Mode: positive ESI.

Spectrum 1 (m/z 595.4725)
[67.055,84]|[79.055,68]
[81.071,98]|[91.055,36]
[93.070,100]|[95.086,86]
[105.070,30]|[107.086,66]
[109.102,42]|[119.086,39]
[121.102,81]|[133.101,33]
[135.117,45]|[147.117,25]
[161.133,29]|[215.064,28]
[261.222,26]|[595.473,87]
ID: Ion formula C39H63O4+; adduct and structure open. Retention time: 13.6 min.
Peak assignments: 595.473 = precursor | 261.222 = C18H29O+ | 161.133 = C12H17+ | 147.117 = C11H15+ | 135.117 = C10H15+ | 133.101 = C10H13+ | 121.102 = C9H13+ | 119.086 = C9H11+ | 109.102 = C8H13+ | 107.086 = C8H11+ | 105.070 = C8H9+ | 95.086 = C7H11+ | 93.070 = C7H9+ | 91.055 = C7H7+ | 81.071 = C6H9+ | 79.055 = C6H7+ | 67.055 = C5H7+

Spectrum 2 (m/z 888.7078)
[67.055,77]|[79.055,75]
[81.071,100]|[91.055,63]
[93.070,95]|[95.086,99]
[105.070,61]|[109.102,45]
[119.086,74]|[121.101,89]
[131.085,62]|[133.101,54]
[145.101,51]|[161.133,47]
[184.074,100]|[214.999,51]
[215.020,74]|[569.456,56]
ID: Ion C57H94NO6+; neutral C57H90O6, RDBE 13; structure open. Retention time: 13.2 min.
Peak assignments: 184.074 = C9H12O4+• | 161.133 = C12H17+ | 145.101 = C11H13+ | 133.101 = C10H13+ | 131.085 = C10H11+ | 121.101 = C9H13+ | 119.086 = C9H11+ | 109.102 = C8H13+ | 105.070 = C8H9+ | 95.086 = C7H11+ | 93.070 = C7H9+ | 91.055 = C7H7+ | 81.071 = C6H9+ | 79.055 = C6H7+ | 67.055 = C5H7+

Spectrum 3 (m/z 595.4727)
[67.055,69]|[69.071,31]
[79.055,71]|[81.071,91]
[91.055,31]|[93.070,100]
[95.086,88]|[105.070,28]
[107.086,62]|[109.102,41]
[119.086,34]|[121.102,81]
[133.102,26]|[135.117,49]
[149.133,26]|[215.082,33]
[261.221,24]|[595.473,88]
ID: Ion formula C39H63O4+; adduct and structure open. Retention time: 13.0 min.
Peak assignments: 595.473 = precursor | 261.221 = C18H29O+ | 149.133 = C11H17+ | 135.117 = C10H15+ | 133.102 = C10H13+ | 121.102 = C9H13+ | 119.086 = C9H11+ | 109.102 = C8H13+ | 107.086 = C8H11+ | 105.070 = C8H9+ | 95.086 = C7H11+ | 93.070 = C7H9+ | 91.055 = C7H7+ | 81.071 = C6H9+ | 79.055 = C6H7+ | 69.071 = C5H9+ | 67.055 = C5H7+

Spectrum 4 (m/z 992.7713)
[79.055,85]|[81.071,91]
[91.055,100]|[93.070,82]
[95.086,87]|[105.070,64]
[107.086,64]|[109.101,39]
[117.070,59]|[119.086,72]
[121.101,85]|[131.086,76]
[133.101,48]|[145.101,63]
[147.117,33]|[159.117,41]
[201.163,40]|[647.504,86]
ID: Ion C65H102NO6+, likely [M+NH4]+ of C65H98O6; structure open. Retention time: 13.4 min.
Peak assignments: 647.504 = C43H67O4+ | 159.117 = C12H15+ | 147.117 = C11H15+ | 145.101 = C11H13+ | 133.101 = C10H13+ | 131.086 = C10H11+ | 121.101 = C9H13+ | 119.086 = C9H11+ | 117.070 = C9H9+ | 109.101 = C8H13+ | 107.086 = C8H11+ | 105.070 = C8H9+ | 95.086 = C7H11+ | 93.070 = C7H9+ | 91.055 = C7H7+ | 81.071 = C6H9+ | 79.055 = C6H7+

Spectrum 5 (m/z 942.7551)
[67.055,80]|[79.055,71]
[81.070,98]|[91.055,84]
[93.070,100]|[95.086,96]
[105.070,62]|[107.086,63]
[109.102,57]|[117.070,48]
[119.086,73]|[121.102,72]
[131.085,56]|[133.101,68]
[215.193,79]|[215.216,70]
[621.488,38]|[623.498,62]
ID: Ion C61H100NO6+, likely [M+NH4]+ of C61H96O6; structure open. Retention time: 13.5 min.
Peak assignments: 133.101 = C10H13+ | 131.085 = C10H11+ | 121.102 = C9H13+ | 119.086 = C9H11+ | 117.070 = C9H9+ | 109.102 = C8H13+ | 107.086 = C8H11+ | 105.070 = C8H9+ | 95.086 = C7H11+ | 93.070 = C7H9+ | 91.055 = C7H7+ | 81.070 = C6H9+ | 79.055 = C6H7+ | 67.055 = C5H7+

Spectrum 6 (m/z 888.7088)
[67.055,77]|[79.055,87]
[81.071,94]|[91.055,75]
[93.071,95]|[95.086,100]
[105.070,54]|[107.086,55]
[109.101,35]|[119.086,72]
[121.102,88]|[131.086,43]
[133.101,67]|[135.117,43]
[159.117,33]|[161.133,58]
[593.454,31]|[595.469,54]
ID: Ion formula probably C57H94NO6+. Retention time: 13.0 min.
Peak assignments: 161.133 = C12H17+ | 159.117 = C12H15+ | 135.117 = C10H15+ | 133.101 = C10H13+ | 131.086 = C10H11+ | 121.102 = C9H13+ | 119.086 = C9H11+ | 109.101 = C8H13+ | 107.086 = C8H11+ | 105.070 = C8H9+ | 95.086 = C7H11+ | 93.071 = C7H9+ | 91.055 = C7H7+ | 81.071 = C6H9+ | 79.055 = C6H7+ | 67.055 = C5H7+

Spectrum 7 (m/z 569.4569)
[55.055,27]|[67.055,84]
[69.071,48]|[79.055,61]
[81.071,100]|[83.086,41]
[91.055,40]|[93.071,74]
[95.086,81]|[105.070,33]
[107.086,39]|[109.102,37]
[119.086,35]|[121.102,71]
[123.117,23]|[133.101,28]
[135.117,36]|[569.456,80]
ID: Ion formula C37H61O4+; adduct and structure open. Retention time: 13.3 min.
Peak assignments: 569.456 = precursor | 135.117 = C10H15+ | 133.101 = C10H13+ | 123.117 = C9H15+ | 121.102 = C9H13+ | 119.086 = C9H11+ | 109.102 = C8H13+ | 107.086 = C8H11+ | 105.070 = C8H9+ | 95.086 = C7H11+ | 93.071 = C7H9+ | 91.055 = C7H7+ | 83.086 = C6H11+ | 81.071 = C6H9+ | 79.055 = C6H7+ | 69.071 = C5H9+ | 67.055 = C5H7+ | 55.055 = C4H7+

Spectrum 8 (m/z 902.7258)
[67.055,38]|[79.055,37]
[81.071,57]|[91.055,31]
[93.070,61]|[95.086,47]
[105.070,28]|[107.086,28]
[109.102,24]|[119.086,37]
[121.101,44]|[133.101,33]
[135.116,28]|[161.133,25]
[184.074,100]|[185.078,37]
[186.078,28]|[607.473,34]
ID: Level 3: TG 55:10 | C58H92O6 | [M+NH4]+. Retention time: 13.1 min.
Peak assignments: 607.473 = C40H63O4+ | 161.133 = C12H17+ | 135.116 = C10H15+ | 133.101 = C10H13+ | 121.101 = C9H13+ | 119.086 = C9H11+ | 109.102 = C8H13+ | 107.086 = C8H11+ | 105.070 = C8H9+ | 95.086 = C7H11+ | 93.070 = C7H9+ | 91.055 = C7H7+ | 81.071 = C6H9+ | 79.055 = C6H7+ | 67.055 = C5H7+

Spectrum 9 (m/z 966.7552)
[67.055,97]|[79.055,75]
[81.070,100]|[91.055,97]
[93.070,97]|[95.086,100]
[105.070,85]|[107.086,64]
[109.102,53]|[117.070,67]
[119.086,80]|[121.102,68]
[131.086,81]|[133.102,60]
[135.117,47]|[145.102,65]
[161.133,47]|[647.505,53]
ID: Ion formula C63H100NO6+; adduct and structure open. Retention time: 13.2 min.
Peak assignments: 647.505 = C43H67O4+ | 161.133 = C12H17+ | 145.102 = C11H13+ | 135.117 = C10H15+ | 133.102 = C10H13+ | 131.086 = C10H11+ | 121.102 = C9H13+ | 119.086 = C9H11+ | 117.070 = C9H9+ | 109.102 = C8H13+ | 107.086 = C8H11+ | 105.070 = C8H9+ | 95.086 = C7H11+ | 93.070 = C7H9+ | 91.055 = C7H7+ | 81.070 = C6H9+ | 79.055 = C6H7+ | 67.055 = C5H7+

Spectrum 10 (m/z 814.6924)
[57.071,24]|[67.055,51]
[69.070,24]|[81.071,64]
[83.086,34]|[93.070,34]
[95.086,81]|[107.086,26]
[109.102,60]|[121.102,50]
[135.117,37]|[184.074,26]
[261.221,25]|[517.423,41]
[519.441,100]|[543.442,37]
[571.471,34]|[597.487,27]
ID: Lipid: TG 48:5 (C51H88O6, [M+NH4]+). Retention time: 13.3 min.
Peak assignments: 543.442 = C35H59O4+ | 519.441 = C33H59O4+ | 135.117 = C10H15+ | 121.102 = C9H13+ | 109.102 = C8H13+ | 107.086 = C8H11+ | 95.086 = C7H11+ | 93.070 = C7H9+ | 83.086 = C6H11+ | 81.071 = C6H9+ | 69.070 = C5H9+ | 67.055 = C5H7+ | 57.071 = C4H9+

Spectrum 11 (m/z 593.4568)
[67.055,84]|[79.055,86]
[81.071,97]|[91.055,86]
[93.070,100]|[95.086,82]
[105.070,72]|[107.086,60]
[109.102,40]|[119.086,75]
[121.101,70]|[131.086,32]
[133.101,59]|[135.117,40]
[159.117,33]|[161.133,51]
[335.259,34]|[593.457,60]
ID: Ion formula C39H61O4+; adduct and structure open. Retention time: 13.2 min.
Peak assignments: 593.457 = precursor | 335.259 = C21H35O3+ | 161.133 = C12H17+ | 159.117 = C12H15+ | 135.117 = C10H15+ | 133.101 = C10H13+ | 131.086 = C10H11+ | 121.101 = C9H13+ | 119.086 = C9H11+ | 109.102 = C8H13+ | 107.086 = C8H11+ | 105.070 = C8H9+ | 95.086 = C7H11+ | 93.070 = C7H9+ | 91.055 = C7H7+ | 81.071 = C6H9+ | 79.055 = C6H7+ | 67.055 = C5H7+

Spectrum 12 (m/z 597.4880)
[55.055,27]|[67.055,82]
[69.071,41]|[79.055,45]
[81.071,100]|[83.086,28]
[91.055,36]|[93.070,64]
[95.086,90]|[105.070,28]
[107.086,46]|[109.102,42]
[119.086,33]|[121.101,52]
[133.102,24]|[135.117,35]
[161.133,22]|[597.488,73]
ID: Ion formula C39H65O4+; adduct and structure open. Retention time: 13.4 min.
Peak assignments: 597.488 = precursor | 161.133 = C12H17+ | 135.117 = C10H15+ | 133.102 = C10H13+ | 121.101 = C9H13+ | 119.086 = C9H11+ | 109.102 = C8H13+ | 107.086 = C8H11+ | 105.070 = C8H9+ | 95.086 = C7H11+ | 93.070 = C7H9+ | 91.055 = C7H7+ | 83.086 = C6H11+ | 81.071 = C6H9+ | 79.055 = C6H7+ | 69.071 = C5H9+ | 67.055 = C5H7+ | 55.055 = C4H7+

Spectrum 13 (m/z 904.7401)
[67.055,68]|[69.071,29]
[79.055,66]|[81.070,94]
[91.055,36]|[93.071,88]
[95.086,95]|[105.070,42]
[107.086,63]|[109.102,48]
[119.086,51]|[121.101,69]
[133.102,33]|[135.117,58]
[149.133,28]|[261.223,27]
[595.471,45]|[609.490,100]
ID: Ion C58H98NO6+, likely [M+NH4]+ of C58H94O6; structure open. Likely class: Glycerolipids. Retention time: 13.4 min.
Peak assignments: 609.490 = C40H65O4+ | 261.223 = C18H29O+ | 149.133 = C11H17+ | 135.117 = C10H15+ | 133.102 = C10H13+ | 121.101 = C9H13+ | 119.086 = C9H11+ | 109.102 = C8H13+ | 107.086 = C8H11+ | 105.070 = C8H9+ | 95.086 = C7H11+ | 93.071 = C7H9+ | 91.055 = C7H7+ | 81.070 = C6H9+ | 79.055 = C6H7+ | 69.071 = C5H9+ | 67.055 = C5H7+

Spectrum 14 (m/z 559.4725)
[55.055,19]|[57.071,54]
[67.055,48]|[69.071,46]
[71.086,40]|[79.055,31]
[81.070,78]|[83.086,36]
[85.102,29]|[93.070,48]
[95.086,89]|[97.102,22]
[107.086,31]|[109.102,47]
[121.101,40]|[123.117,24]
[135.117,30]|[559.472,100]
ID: Ion formula probably C36H63O4+. Retention time: 13.5 min.
Peak assignments: 559.472 = precursor | 135.117 = C10H15+ | 123.117 = C9H15+ | 121.101 = C9H13+ | 109.102 = C8H13+ | 107.086 = C8H11+ | 97.102 = C7H13+ | 95.086 = C7H11+ | 93.070 = C7H9+ | 85.102 = C6H13+ | 83.086 = C6H11+ | 81.070 = C6H9+ | 79.055 = C6H7+ | 71.086 = C5H11+ | 69.071 = C5H9+ | 67.055 = C5H7+ | 57.071 = C4H9+ | 55.055 = C4H7+

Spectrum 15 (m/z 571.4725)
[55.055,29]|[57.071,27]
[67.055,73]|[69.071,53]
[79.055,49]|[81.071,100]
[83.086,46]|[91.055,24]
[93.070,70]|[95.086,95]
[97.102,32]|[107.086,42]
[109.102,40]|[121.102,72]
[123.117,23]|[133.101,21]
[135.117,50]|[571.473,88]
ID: Level 3: related to DG 36:6, with -C2H2O (-42.0106 Da). So [M+H]+ of C37H62O4. The link is tentative. Retention time: 13.1 min.
Peak assignments: 571.473 = precursor | 135.117 = C10H15+ | 133.101 = C10H13+ | 123.117 = C9H15+ | 121.102 = C9H13+ | 109.102 = C8H13+ | 107.086 = C8H11+ | 97.102 = C7H13+ | 95.086 = C7H11+ | 93.070 = C7H9+ | 91.055 = C7H7+ | 83.086 = C6H11+ | 81.071 = C6H9+ | 79.055 = C6H7+ | 69.071 = C5H9+ | 67.055 = C5H7+ | 57.071 = C4H9+ | 55.055 = C4H7+

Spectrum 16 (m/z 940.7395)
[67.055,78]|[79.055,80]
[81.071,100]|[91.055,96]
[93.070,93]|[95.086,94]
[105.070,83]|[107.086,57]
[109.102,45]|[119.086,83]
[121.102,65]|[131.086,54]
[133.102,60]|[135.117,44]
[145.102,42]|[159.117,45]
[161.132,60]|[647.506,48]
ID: triacylglycerol; TG 58:12; C61H94O6; [M+NH4]+. Retention time: 13.1 min.
Peak assignments: 647.506 = C43H67O4+ | 161.132 = C12H17+ | 159.117 = C12H15+ | 145.102 = C11H13+ | 135.117 = C10H15+ | 133.102 = C10H13+ | 131.086 = C10H11+ | 121.102 = C9H13+ | 119.086 = C9H11+ | 109.102 = C8H13+ | 107.086 = C8H11+ | 105.070 = C8H9+ | 95.086 = C7H11+ | 93.070 = C7H9+ | 91.055 = C7H7+ | 81.071 = C6H9+ | 79.055 = C6H7+ | 67.055 = C5H7+

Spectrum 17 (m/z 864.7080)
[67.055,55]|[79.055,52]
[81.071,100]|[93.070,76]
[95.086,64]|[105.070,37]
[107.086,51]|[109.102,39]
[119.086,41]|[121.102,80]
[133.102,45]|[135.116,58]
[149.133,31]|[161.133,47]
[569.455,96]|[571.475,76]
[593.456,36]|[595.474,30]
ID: Level 3: TG 52:8 | C55H90O6 | [M+NH4]+. Retention time: 13.2 min.
Peak assignments: 595.474 = C39H63O4+ | 571.475 = C37H63O4+ | 161.133 = C12H17+ | 149.133 = C11H17+ | 133.102 = C10H13+ | 121.102 = C9H13+ | 119.086 = C9H11+ | 109.102 = C8H13+ | 107.086 = C8H11+ | 105.070 = C8H9+ | 95.086 = C7H11+ | 93.070 = C7H9+ | 81.071 = C6H9+ | 79.055 = C6H7+ | 67.055 = C5H7+

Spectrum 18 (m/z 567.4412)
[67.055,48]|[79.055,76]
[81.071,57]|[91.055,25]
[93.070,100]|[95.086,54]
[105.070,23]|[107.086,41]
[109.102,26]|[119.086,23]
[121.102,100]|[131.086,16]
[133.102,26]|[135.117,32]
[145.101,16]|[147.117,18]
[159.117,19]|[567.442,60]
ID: Ion formula C37H59O4+; adduct and structure open. Retention time: 13.5 min.
Peak assignments: 567.442 = precursor | 159.117 = C12H15+ | 147.117 = C11H15+ | 145.101 = C11H13+ | 135.117 = C10H15+ | 133.102 = C10H13+ | 131.086 = C10H11+ | 121.102 = C9H13+ | 119.086 = C9H11+ | 109.102 = C8H13+ | 107.086 = C8H11+ | 105.070 = C8H9+ | 95.086 = C7H11+ | 93.070 = C7H9+ | 91.055 = C7H7+ | 81.071 = C6H9+ | 79.055 = C6H7+ | 67.055 = C5H7+

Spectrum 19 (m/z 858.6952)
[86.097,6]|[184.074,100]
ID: Ion C49H97NO8P+, likely [M+H]+ of C49H96NO8P; structure open. Retention time: 13.0 min.
Peak assignments: 184.074 = C5H15NO4P+ | 86.097 = C5H12N+

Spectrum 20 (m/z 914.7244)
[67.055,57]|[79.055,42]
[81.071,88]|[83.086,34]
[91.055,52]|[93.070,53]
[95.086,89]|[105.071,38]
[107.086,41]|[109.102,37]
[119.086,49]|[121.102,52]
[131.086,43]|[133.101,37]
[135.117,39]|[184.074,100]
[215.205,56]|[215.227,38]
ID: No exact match. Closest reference: TG 58:12 ([M+NH4]+ 940.7389), shifted by -26.0157 (-C2H2). Likely C59H92O6, observed as [M+NH4]+. Treat the relationship as a lead only. Retention time: 13.3 min.
Peak assignments: 135.117 = C10H15+ | 133.101 = C10H13+ | 131.086 = C10H11+ | 121.102 = C9H13+ | 119.086 = C9H11+ | 109.102 = C8H13+ | 107.086 = C8H11+ | 105.071 = C8H9+ | 95.086 = C7H11+ | 93.070 = C7H9+ | 91.055 = C7H7+ | 83.086 = C6H11+ | 81.071 = C6H9+ | 79.055 = C6H7+ | 67.055 = C5H7+

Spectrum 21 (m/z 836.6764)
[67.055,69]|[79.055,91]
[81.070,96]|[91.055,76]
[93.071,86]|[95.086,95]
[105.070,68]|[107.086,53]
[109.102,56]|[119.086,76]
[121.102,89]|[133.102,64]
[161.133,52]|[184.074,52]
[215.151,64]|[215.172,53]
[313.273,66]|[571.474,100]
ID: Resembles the [M+NH4]+ spectrum of TG 52:7 (m/z 866.7232); the precursor differs by -C2H6. Ion C53H90NO6+, neutral C53H86O6. The formula is firmer than the structure. Retention time: 13.1 min.
Peak assignments: 571.474 = C37H63O4+ | 161.133 = C12H17+ | 133.102 = C10H13+ | 121.102 = C9H13+ | 119.086 = C9H11+ | 109.102 = C8H13+ | 107.086 = C8H11+ | 105.070 = C8H9+ | 95.086 = C7H11+ | 93.071 = C7H9+ | 91.055 = C7H7+ | 81.070 = C6H9+ | 79.055 = C6H7+ | 67.055 = C5H7+

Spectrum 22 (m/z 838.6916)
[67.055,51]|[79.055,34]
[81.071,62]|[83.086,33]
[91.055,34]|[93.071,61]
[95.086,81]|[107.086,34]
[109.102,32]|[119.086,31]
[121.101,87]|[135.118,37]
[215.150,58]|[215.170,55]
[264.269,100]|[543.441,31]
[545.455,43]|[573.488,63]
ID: Ion formula C53H92NO6+; adduct and structure open. Retention time: 13.3 min.
Peak assignments: 264.269 = C18H34N+ | 135.118 = C10H15+ | 121.101 = C9H13+ | 119.086 = C9H11+ | 109.102 = C8H13+ | 107.086 = C8H11+ | 95.086 = C7H11+ | 93.071 = C7H9+ | 91.055 = C7H7+ | 83.086 = C6H11+ | 81.071 = C6H9+ | 79.055 = C6H7+ | 67.055 = C5H7+

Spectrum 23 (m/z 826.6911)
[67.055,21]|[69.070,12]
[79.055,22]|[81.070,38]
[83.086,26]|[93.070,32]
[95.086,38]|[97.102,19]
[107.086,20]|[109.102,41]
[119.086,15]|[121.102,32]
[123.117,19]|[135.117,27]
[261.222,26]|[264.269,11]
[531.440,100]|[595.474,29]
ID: Lipid: TG 49:6 (C52H88O6, [M+NH4]+). Retention time: 13.1 min.
Peak assignments: 595.474 = C39H63O4+ | 261.222 = C18H29O+ | 135.117 = C10H15+ | 123.117 = C9H15+ | 121.102 = C9H13+ | 119.086 = C9H11+ | 109.102 = C8H13+ | 107.086 = C8H11+ | 97.102 = C7H13+ | 95.086 = C7H11+ | 93.070 = C7H9+ | 83.086 = C6H11+ | 81.070 = C6H9+ | 79.055 = C6H7+ | 69.070 = C5H9+ | 67.055 = C5H7+

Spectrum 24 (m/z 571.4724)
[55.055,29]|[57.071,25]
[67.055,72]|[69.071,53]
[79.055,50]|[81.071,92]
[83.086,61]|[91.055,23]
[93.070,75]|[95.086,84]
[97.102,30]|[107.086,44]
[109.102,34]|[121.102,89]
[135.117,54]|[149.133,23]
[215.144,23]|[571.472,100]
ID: Ion formula C37H63O4+; adduct and structure open. Retention time: 13.3 min.
Peak assignments: 571.472 = precursor | 215.144 = C15H19O+ | 149.133 = C11H17+ | 135.117 = C10H15+ | 121.102 = C9H13+ | 109.102 = C8H13+ | 107.086 = C8H11+ | 97.102 = C7H13+ | 95.086 = C7H11+ | 93.070 = C7H9+ | 91.055 = C7H7+ | 83.086 = C6H11+ | 81.071 = C6H9+ | 79.055 = C6H7+ | 69.071 = C5H9+ | 67.055 = C5H7+ | 57.071 = C4H9+ | 55.055 = C4H7+

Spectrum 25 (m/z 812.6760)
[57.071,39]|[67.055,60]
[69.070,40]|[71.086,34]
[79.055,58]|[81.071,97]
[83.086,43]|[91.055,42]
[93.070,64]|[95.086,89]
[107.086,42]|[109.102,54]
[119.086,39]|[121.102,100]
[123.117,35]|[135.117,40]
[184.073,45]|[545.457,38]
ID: [M+NH4]+ of TG 48:6, C51H86O6 (rule-based lipid annotation). Sum composition; the individual chains are not resolved. Retention time: 13.1 min.
Peak assignments: 545.457 = C35H61O4+ | 135.117 = C10H15+ | 123.117 = C9H15+ | 121.102 = C9H13+ | 119.086 = C9H11+ | 109.102 = C8H13+ | 107.086 = C8H11+ | 95.086 = C7H11+ | 93.070 = C7H9+ | 91.055 = C7H7+ | 83.086 = C6H11+ | 81.071 = C6H9+ | 79.055 = C6H7+ | 71.086 = C5H11+ | 69.070 = C5H9+ | 67.055 = C5H7+ | 57.071 = C4H9+

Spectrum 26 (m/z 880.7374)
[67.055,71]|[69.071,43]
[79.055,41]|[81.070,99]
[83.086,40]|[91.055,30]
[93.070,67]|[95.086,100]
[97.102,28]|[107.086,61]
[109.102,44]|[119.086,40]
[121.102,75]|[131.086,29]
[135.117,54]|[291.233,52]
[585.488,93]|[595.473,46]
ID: Lipid: TG 53:7 (C56H94O6, [M+NH4]+). Sum composition; the individual chains are not resolved. Retention time: 13.6 min.
Peak assignments: 595.473 = C39H63O4+ | 585.488 = C38H65O4+ | 291.233 = C19H31O2+ | 135.117 = C10H15+ | 131.086 = C10H11+ | 121.102 = C9H13+ | 119.086 = C9H11+ | 109.102 = C8H13+ | 107.086 = C8H11+ | 97.102 = C7H13+ | 95.086 = C7H11+ | 93.070 = C7H9+ | 91.055 = C7H7+ | 83.086 = C6H11+ | 81.070 = C6H9+ | 79.055 = C6H7+ | 69.071 = C5H9+ | 67.055 = C5H7+

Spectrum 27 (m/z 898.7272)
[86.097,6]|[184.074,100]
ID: Ion C52H101NO8P+, likely [M+H]+ of C52H100NO8P; structure open. Retention time: 13.2 min.
Peak assignments: 184.074 = C5H15NO4P+ | 86.097 = C5H12N+

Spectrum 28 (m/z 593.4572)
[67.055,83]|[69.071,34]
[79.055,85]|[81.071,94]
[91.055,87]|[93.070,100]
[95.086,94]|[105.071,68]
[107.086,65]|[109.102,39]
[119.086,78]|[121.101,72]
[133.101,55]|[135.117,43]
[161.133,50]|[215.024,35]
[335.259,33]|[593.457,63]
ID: Ion formula C39H61O4+; adduct and structure open. Retention time: 13.0 min.
Peak assignments: 593.457 = precursor | 335.259 = C21H35O3+ | 161.133 = C12H17+ | 135.117 = C10H15+ | 133.101 = C10H13+ | 121.101 = C9H13+ | 119.086 = C9H11+ | 109.102 = C8H13+ | 107.086 = C8H11+ | 105.071 = C8H9+ | 95.086 = C7H11+ | 93.070 = C7H9+ | 91.055 = C7H7+ | 81.071 = C6H9+ | 79.055 = C6H7+ | 69.071 = C5H9+ | 67.055 = C5H7+

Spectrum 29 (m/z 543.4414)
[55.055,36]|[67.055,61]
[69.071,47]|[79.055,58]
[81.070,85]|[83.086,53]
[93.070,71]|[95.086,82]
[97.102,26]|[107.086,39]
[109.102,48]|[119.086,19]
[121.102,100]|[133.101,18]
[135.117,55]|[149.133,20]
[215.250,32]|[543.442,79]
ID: Ion formula C35H59O4+; adduct and structure open. Likely class: Glycerolipids. Retention time: 13.0 min.
Peak assignments: 543.442 = precursor | 149.133 = C11H17+ | 135.117 = C10H15+ | 133.101 = C10H13+ | 121.102 = C9H13+ | 119.086 = C9H11+ | 109.102 = C8H13+ | 107.086 = C8H11+ | 97.102 = C7H13+ | 95.086 = C7H11+ | 93.070 = C7H9+ | 83.086 = C6H11+ | 81.070 = C6H9+ | 79.055 = C6H7+ | 69.071 = C5H9+ | 67.055 = C5H7+ | 55.055 = C4H7+

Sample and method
Organism: Danio rerio
Mass spectrometer: Thermo Q Exactive HF-X Orbitrap
Study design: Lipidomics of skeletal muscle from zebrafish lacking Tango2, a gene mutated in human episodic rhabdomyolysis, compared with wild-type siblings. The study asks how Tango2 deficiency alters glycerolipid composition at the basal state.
Genotype: wild type
Time: 4 weeks
Material: muscle
Method: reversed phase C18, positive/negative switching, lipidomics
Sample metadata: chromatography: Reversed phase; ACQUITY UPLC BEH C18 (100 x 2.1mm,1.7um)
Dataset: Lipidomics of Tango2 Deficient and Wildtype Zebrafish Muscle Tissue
